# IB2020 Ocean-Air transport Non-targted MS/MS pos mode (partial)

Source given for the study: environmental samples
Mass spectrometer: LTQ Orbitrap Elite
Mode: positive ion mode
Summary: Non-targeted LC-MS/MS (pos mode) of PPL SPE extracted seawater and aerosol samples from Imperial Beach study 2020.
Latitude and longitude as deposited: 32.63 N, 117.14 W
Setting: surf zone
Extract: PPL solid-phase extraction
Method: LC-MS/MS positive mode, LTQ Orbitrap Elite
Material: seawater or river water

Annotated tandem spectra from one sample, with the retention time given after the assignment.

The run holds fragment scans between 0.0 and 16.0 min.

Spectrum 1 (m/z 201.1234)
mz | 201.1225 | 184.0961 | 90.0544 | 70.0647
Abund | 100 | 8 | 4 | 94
ann | C9H17N2O3+ (precursor) | C9H14NO3+ | - | C4H8N+
C9H17N2O3+; most likely C9H16N2O3 as [M+H]+. No structure assigned. Estimated probability 0.86. Eluted at 58 s.

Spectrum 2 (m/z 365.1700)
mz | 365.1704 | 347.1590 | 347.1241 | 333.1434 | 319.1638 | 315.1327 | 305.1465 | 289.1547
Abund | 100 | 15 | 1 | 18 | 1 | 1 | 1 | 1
ann | C18H25N2O6+ (precursor) | C18H23N2O5+ | - | C17H21N2O5+ | C17H23N2O4+ | C17H19N2O4+ | - | -
C18H25N2O6+; most likely C18H24N2O6 as [M+H]+. No structure assigned. Estimated probability 0.78. Eluted at 191 s.

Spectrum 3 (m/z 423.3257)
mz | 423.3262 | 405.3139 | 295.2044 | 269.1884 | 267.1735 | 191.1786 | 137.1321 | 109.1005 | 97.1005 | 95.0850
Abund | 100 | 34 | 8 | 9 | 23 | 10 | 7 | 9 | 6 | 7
ann | C29H43O2+ (precursor) | C29H41O+ | C21H27O+ | C19H25O+ | C19H23O+ | C14H23+ | C10H17+ | C8H13+ | C7H13+ | C7H11+
The ion is C29H43O2+. Likely class: Steroids and steroid derivatives. Estimated probability 0.99. Eluted at 662 s.

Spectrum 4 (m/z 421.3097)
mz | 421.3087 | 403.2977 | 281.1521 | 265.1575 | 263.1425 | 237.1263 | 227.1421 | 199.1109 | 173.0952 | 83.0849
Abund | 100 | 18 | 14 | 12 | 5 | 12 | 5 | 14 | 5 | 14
ann | C29H41O2+ (precursor) | C29H39O+ | C19H21O2+ | C19H21O+ | C19H19O+ | C17H17O+ | C16H19O+ | C14H15O+ | C12H13O+ | C6H11+
The ion is C29H41O2+. Estimated probability 0.94. Eluted at 646 s.

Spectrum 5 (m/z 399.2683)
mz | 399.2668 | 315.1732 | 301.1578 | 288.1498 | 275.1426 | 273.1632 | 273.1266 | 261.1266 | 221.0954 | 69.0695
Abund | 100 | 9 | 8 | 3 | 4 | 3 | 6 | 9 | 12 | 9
ann | C29H35O+ (precursor) | C23H23O+ | C22H21O+ | C21H20O+• | C20H19O+ | C21H21+ | C20H17O+ | C19H17O+ | C16H13O+ | C5H9+
Precursor ion composition C29H35O+; no structure assigned. Eluted at 675 s.

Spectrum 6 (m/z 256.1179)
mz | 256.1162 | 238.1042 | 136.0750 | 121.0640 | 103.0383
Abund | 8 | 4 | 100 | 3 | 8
ann | C12H18NO5+ (precursor) | - | C8H10NO+ | - | C4H7O3+
C12H18NO5+; most likely C12H17NO5 as [M+H]+. No structure assigned. Likely class: Carboxylic acids and derivatives. Estimated probability 0.96. Eluted at 58 s.
Structure candidates for C12H17NO5 [M+H]+, most likely first: NC(Cc1ccc(O)cc1)C(=O)OCC(O)CO (26%); 1,2-dihydroxypropyl 2-amino-3-(3-hydroxyphenyl)propanoate, CC(O)C(O)OC(=O)C(N)Cc1cccc(O)c1 (4%); NC(Cc1ccc(O)cc1)C(=O)OC(CO)CO (in silico) (4%); none of these (66%)

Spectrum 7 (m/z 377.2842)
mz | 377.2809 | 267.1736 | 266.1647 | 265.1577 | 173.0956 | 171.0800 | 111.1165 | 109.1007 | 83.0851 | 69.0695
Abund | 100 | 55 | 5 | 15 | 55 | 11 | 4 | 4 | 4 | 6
ann | C27H37O+ (precursor) | C19H23O+ | - | C19H21O+ | C12H13O+ | C12H11O+ | C8H15+ | C8H13+ | C6H11+ | C5H9+
The ion is C27H37O+. Likely class: Steroids and steroid derivatives. Estimated probability 0.99. Eluted at 686 s.

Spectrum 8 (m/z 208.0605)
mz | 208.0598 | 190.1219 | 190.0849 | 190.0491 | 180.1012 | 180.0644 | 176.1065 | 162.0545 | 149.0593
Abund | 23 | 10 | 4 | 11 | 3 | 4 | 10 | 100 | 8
ann | C10H10NO4+ (precursor) | - | - | C10H8NO3+ | - | - | - | C9H8NO2+ | C9H9O2+
C10H10NO4+; most likely C10H9NO4 as [M+H]+. No structure assigned. Estimated probability 0.96. Eluted at 164 s.

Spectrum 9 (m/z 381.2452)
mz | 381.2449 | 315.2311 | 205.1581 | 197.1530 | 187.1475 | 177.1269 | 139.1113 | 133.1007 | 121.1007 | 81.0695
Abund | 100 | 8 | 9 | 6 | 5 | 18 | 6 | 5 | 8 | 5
ann | C22H37O3S+ (precursor) | C21H31O2+ | C14H21O+ | C12H21O2+ | C14H19+ | C12H17O+ | C9H15O+ | C10H13+ | C9H13+ | C6H9+
Level 4: C22H37O3S+. Eluted at 429 s.

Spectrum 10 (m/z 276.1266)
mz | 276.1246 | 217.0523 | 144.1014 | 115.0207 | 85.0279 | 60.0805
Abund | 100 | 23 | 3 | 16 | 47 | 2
ann | C12H22NO4S+ (precursor) | C9H13O4S+ | C7H14NO2+ | C5H7OS+ | C4H5O2+ | C3H10N+
Best ion formula, uncertain: C12H22NO4S+. Estimated probability 0.88. Eluted at 113 s.

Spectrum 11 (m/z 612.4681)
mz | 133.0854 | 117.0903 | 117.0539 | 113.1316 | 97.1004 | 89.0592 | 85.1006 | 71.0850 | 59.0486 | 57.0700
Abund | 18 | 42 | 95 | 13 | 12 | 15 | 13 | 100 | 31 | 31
ann | C6H13O3+ | C6H13O2+ | C5H9O3+ | C8H17+ | C7H13+ | C4H9O2+ | C6H13+ | C5H11+ | C3H7O+ | C4H9+
C31H66NO10+; most likely C31H62O10 as [M+NH4]+. No structure assigned. Estimated probability 0.90. Eluted at 649 s.

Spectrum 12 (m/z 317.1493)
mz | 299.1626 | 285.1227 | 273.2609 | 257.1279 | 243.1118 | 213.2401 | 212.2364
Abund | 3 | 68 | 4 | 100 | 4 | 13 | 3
ann | - | C16H17N2O3+ | - | C15H17N2O2+ | - | - | -
C17H21N2O4+; most likely C17H20N2O4 as [M+H]+. No structure assigned. Estimated probability 0.94. Eluted at 371 s.
Structure candidates for C17H20N2O4 [M+H]+, most likely first: C=CC1=C(C)C(=CC2=C(C)C(CCC(=O)OC)C(=O)N2)NC1=O (in silico) (14%); CCC1=C(C=C2NC(=O)C(C=CC(=O)OC)=C2C)NC(=O)C1C (in silico) (4%); none of these (82%)

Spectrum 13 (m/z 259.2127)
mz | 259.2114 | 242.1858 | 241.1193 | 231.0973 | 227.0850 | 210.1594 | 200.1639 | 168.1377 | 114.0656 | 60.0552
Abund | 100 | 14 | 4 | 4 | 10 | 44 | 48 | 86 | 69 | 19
ann | C12H27N4O2+ (precursor) | C12H24N3O2+ | - | - | - | C11H20N3O+ | C11H22NO2+ | C10H18NO+ | C4H8N3O+ | -
C12H27N4O2+; most likely C12H26N4O2 as [M+H]+. No structure assigned. Likely class: Carboxylic acids and derivatives. Estimated probability 0.80. Eluted at 267 s.

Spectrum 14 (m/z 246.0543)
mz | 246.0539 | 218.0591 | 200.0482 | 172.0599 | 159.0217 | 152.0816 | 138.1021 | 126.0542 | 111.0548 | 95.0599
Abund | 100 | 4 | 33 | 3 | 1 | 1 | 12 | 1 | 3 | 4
ann | C8H12N3O4S+ (precursor) | C7H12N3O3S+ | C7H10N3O2S+ | C7H10NO4+ | C5H7N2O2S+ | C7H10N3O+ | C7H12N3+ | - | C5H7N2O+ | C5H7N2+
Formula C8H11N3O4S ([M+H]+), rings plus double bonds: 5. No structure assigned. Eluted at 71 s.

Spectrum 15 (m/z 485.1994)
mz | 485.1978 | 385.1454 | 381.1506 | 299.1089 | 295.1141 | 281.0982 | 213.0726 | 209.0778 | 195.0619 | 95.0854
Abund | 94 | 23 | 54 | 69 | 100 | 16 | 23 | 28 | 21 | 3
ann | C21H34NaO11+ (precursor) | C16H26NaO9+ | C17H26NaO8+ | C12H20NaO7+ | C13H20NaO6+ | C12H18NaO6+ | C8H14NaO5+ | C9H14NaO4+ | C8H12NaO4+ | -
C21H34NaO11+; most likely C21H34O11 as [M+Na]+. No structure assigned. Likely class: Carboxylic acids and derivatives. Estimated probability 0.99. Eluted at 449 s.
Structure candidates for C21H34O11 [M+Na]+, most likely first: COC(=O)CC(C)OC(=O)CC(C)OC(=O)CC(C)OC(=O)CC(C)OC(=O)CC(C)O (in silico) (23%); none of these (77%)

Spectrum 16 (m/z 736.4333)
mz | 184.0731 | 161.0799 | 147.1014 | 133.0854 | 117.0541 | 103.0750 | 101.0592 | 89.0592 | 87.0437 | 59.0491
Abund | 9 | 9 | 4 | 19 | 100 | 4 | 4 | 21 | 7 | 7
ann | - | C7H13O4+ | - | C6H13O3+ | C5H9O3+ | C5H11O2+ | - | C4H9O2+ | C4H7O2+ | C3H7O+
C32H66NO17+; most likely C32H62O17 as [M+NH4]+. No structure assigned. Likely class: Carboxylic acids and derivatives. Estimated probability 0.96. Eluted at 335 s.
Structure candidates for C32H62O17 [M+NH4]+, most likely first: CCOC(=O)CCOCCOCCOCCOCCOCCOCCOCCOCCOCCOCCOCCOCCOCC(=O)OC (37%); COC(=O)CCOCCOCCOCCOCCOCCOCCOCCOCCOCCOCCOCCOCCOCCC(=O)OC (19%); CCOC(=O)CCOCCOCCOCCOCCOCCOCCOCCOCCOCCOCCOCCOCCOCCC(=O)O (4%); none of these (40%)

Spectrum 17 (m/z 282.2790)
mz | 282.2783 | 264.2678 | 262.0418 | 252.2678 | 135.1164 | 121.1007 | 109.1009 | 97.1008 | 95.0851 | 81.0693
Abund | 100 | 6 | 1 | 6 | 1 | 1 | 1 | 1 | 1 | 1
ann | C18H36NO+ (precursor) | C18H34N+ | - | C17H34N+ | C10H15+ | C9H13+ | C8H13+ | C7H13+ | C7H11+ | C6H9+
C18H37NO2, seen as [M+H-H2O]+: SPB 18:1;O2. Compound class: sphingoid base. Eluted at 525 s.

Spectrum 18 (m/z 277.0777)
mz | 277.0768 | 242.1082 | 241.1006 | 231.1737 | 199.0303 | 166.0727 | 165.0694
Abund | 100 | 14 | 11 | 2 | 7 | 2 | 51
ann | C19H14Cl+ (precursor) | C19H14+• | C19H13+ | - | C13H8Cl+ | - | C13H9+
The ion is C19H14Cl+. Likely class: Triphenyl compounds. Estimated probability 0.97. Eluted at 418 s.

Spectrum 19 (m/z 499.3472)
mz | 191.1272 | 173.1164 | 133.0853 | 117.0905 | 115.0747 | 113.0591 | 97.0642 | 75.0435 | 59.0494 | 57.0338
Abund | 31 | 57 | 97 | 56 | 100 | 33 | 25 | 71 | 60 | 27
ann | C9H19O4+ | C9H17O3+ | C6H13O3+ | C6H13O2+ | C6H11O2+ | C6H9O2+ | C6H9O+ | C3H7O2+ | C3H7O+ | C3H5O+
C24H51O10+; most likely C24H50O10 as [M+H]+. No structure assigned. Estimated probability 0.91. Eluted at 359 s.

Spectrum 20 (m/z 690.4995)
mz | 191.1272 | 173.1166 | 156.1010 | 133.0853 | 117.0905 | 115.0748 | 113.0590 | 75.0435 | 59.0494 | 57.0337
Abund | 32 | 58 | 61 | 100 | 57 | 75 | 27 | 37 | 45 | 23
ann | C9H19O4+ | C9H17O3+ | C8H14NO2+ | C6H13O3+ | C6H13O2+ | C6H11O2+ | C6H9O2+ | C3H7O2+ | C3H7O+ | C3H5O+
The ion is C33H72NO13+. Estimated probability 0.93. Eluted at 458 s.

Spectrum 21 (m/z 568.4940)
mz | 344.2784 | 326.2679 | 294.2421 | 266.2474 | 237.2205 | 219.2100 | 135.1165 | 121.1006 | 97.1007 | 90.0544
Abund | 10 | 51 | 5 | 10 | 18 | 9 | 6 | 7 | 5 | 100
ann | C19H38NO4+ | C19H36NO3+ | C18H32NO2+ | C17H32NO+ | C16H29O+ | C16H27+ | C10H15+ | C9H13+ | C7H13+ | C3H8NO2+
The ion is C34H66NO5+. Likely class: Carboxylic acids and derivatives. Estimated probability 1.00. Eluted at 835 s.

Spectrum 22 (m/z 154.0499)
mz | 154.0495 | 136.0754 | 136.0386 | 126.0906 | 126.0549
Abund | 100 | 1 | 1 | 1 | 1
ann | C7H8NO3+ (precursor) | - | C7H6NO2+ | - | C6H8NO2+
C7H8NO3+; most likely C7H7NO3 as [M+H]+. No structure assigned. Estimated probability 0.90. Eluted at 90 s.
Structure candidates for C7H7NO3 [M+H]+, most likely first: 5-hydroxy-6-methylpyridine-3-carboxylic acid, Cc1ncc(C(=O)O)cc1O (7%); 4-hydroxy-5-(methylamino)cyclohexa-3,5-diene-1,2-dione, CNC1=CC(=O)C(=O)C=C1O (4%); 1,3a,4,6-tetrahydropyrano[4,3-b]pyrrole-2,3-dione, O=C1NC2=CCOCC2C1=O (3%); none of these (86%)

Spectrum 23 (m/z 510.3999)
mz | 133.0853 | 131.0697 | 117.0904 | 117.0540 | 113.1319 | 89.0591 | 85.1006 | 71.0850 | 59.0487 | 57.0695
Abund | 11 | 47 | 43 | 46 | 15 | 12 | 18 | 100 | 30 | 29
ann | C6H13O3+ | C6H11O3+ | C6H13O2+ | C5H9O3+ | C8H17+ | C4H9O2+ | C6H13+ | C5H11+ | C3H7O+ | C4H9+
C26H56NO8+; most likely C26H52O8 as [M+NH4]+. No structure assigned. Estimated probability 0.96. Eluted at 643 s.

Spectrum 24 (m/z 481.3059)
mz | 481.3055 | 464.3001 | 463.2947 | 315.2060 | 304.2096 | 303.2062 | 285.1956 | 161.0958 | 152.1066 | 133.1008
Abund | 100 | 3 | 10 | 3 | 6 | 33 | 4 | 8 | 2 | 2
ann | C29H41N2O4+ (precursor) | - | C29H39N2O3+ | C19H27N2O2+ | - | C18H27N2O2+ | C18H25N2O+ | C11H13O+ | C9H14NO+ | C10H13+
Best ion formula, uncertain: C29H41N2O4+. Estimated probability 0.80. Eluted at 379 s.
Structure candidates for C29H40N2O4 [M+H]+, most likely first: CCC1C(C)CC2C1C=CC1C3CC=CC(=O)NCCCC4NC(=O)C(=C4O)C(=O)CCC3CC12 (in silico) (13%); none of these (87%)

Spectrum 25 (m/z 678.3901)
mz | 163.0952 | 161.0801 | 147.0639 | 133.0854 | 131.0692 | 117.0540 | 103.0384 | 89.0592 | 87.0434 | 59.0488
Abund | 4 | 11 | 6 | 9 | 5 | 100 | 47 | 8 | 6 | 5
ann | - | C7H13O4+ | C6H11O4+ | C6H13O3+ | C6H11O3+ | C5H9O3+ | C4H7O3+ | C4H9O2+ | C4H7O2+ | C3H7O+
C29H60NO16+; most likely C29H56O16 as [M+NH4]+. No structure assigned. Likely class: Carboxylic acids and derivatives. Estimated probability 0.99. Eluted at 291 s.
Structure candidates for C29H56O16 [M+NH4]+, most likely first: COC(=O)CCOCCOCCOCCOCCOCCOCCOCCOCCOCCOCCOCCOCC(=O)OC (20%); COC(=O)COCCOCCOCCOCCOCCOCCOCCOCCOCCOCCOCCOCCOC(C)=O (14%); CCOC(=O)COCCOCCOCCOCCOCCOCCOCCOCCOCCOCCOCCOCC(=O)OC (in silico) (7%); COC(=O)CCOCCOCCOCCOCCOCCOCCOCCOCCOCCOCCOCCOCCC(=O)O (4%); none of these (55%)

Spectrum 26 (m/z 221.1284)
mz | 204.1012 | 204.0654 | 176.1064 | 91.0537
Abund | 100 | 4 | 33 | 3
ann | C12H14NO2+ | - | C11H14NO+ | -
The ion is C12H17N2O2+. Estimated probability 1.00. Eluted at 127 s.

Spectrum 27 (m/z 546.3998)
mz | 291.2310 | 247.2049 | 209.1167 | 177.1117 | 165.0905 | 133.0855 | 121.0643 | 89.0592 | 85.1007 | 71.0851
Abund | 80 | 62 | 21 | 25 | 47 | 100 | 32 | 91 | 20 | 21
ann | C19H31O2+ | C17H27O+ | C12H17O3+ | - | C10H13O2+ | - | C8H9O+ | - | C6H13+ | C5H11+
The ion is C29H56NO8+. Likely class: Benzene and substituted derivatives. Estimated probability 1.00. Eluted at 594 s.

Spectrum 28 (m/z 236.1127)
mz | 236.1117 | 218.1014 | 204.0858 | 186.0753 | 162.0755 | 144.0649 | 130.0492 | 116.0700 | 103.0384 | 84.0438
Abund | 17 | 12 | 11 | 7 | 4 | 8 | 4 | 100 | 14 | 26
ann | C9H18NO6+ (precursor) | C9H16NO5+ | C8H14NO5+ | C8H12NO4+ | C6H12NO4+ | C6H10NO3+ | C5H8NO3+ | C5H10NO2+ | C4H7O3+ | C4H6NO+
C9H18NO6+; most likely C9H17NO6 as [M+H]+. No structure assigned. Likely class: Carboxylic acids and derivatives. Estimated probability 0.99. Eluted at 50 s.
Structure candidates for C9H17NO6 [M+H]+, most likely first: COC(=O)CCC(N)C(=O)OCC(O)CO (in silico) (14%); none of these (86%)

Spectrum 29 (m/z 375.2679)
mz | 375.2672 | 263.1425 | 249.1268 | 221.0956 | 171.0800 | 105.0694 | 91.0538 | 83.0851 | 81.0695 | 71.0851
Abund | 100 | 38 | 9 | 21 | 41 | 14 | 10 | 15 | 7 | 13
ann | C27H35O+ (precursor) | C19H19O+ | C18H17O+ | C16H13O+ | C12H11O+ | C8H9+ | C7H7+ | C6H11+ | C6H9+ | C5H11+
Best ion formula, uncertain: C27H35O+. Estimated probability 0.76. Eluted at 673 s.

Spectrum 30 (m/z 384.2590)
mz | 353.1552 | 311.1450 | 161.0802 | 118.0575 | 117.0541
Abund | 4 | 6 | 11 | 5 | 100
ann | - | - | C7H13O4+ | - | C5H9O3+
C17H38NO8+; most likely C17H34O8 as [M+NH4]+. No structure assigned. Likely class: Carboxylic acids and derivatives. Estimated probability 0.99. Eluted at 255 s.

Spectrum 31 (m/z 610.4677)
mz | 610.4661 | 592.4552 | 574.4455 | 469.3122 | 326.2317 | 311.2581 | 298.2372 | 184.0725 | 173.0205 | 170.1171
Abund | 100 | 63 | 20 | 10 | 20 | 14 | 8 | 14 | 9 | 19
ann | C35H64NO7+ (precursor) | C35H62NO6+ | C35H60NO5+ | - | C18H32NO4+ | - | C17H32NO3+ | C9H12O4+• | - | C9H16NO2+
C35H64NO7+; most likely C35H63NO7 as [M+H]+. No structure assigned. Estimated probability 0.79. Eluted at 534 s.

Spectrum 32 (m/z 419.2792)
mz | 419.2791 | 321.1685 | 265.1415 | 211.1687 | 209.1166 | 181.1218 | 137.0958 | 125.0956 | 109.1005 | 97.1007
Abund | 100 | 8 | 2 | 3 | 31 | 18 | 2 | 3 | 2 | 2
ann | C25H39O5+ (precursor) | C18H25O5+ | C15H21O4+ | C13H23O2+ | C12H17O3+ | C11H17O2+ | C9H13O+ | C8H13O+ | C8H13+ | C7H13+
The ion is C25H39O5+. Likely class: Prenol lipids. Estimated probability 1.00. Eluted at 543 s.

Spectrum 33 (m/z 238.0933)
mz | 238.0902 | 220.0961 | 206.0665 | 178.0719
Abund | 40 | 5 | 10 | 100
ann | C9H12N5O3+ (precursor) | - | C8H8N5O2+ | C7H8N5O+
Best ion formula, uncertain: C9H12N5O3+. Estimated probability 0.67. Eluted at 117 s.

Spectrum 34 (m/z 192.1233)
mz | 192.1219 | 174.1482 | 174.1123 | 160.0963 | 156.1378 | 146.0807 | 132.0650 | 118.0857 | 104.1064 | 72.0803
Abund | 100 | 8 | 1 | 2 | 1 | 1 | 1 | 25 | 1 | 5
ann | C8H18NO4+ (precursor) | - | C8H16NO3+ | C7H14NO3+ | - | C6H12NO3+ | C5H10NO3+ | C5H12NO2+ | C5H14NO+ | C4H10N+
C8H18NO4+; most likely C8H17NO4 as [M+H]+. No structure assigned. Estimated probability 0.90. Eluted at 38 s.

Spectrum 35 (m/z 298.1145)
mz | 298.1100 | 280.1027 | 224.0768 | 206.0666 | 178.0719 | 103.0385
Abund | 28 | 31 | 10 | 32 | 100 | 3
ann | C11H16N5O5+ (precursor) | C11H14N5O4+ | C8H10N5O3+ | C8H8N5O2+ | C7H8N5O+ | -
The ion is C11H16N5O5+. Estimated probability 1.00. Eluted at 68 s.

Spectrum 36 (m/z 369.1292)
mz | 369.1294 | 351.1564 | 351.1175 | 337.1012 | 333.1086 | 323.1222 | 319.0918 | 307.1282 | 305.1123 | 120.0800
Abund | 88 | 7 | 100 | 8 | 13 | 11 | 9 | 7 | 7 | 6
ann | C16H21N2O8+ (precursor) | - | C16H19N2O7+ | C15H17N2O7+ | - | C15H19N2O6+ | C15H15N2O6+ | C15H19N2O5+ | C15H17N2O5+ | C8H10N+
C16H21N2O8+; most likely C16H20N2O8 as [M+H]+. No structure assigned. Estimated probability 0.83. Eluted at 96 s.

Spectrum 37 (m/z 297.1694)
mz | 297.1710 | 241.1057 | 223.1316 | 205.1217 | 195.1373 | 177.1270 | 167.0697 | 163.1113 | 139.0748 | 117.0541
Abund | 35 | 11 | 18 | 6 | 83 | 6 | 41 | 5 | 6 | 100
ann | C16H25O5+ (precursor) | C12H17O5+ | C13H19O3+ | C13H17O2+ | C12H19O2+ | C12H17O+ | C9H11O3+ | C11H15O+ | C8H11O2+ | C5H9O3+
Best ion formula, uncertain: C16H25O5+. Estimated probability 0.82. Eluted at 305 s.
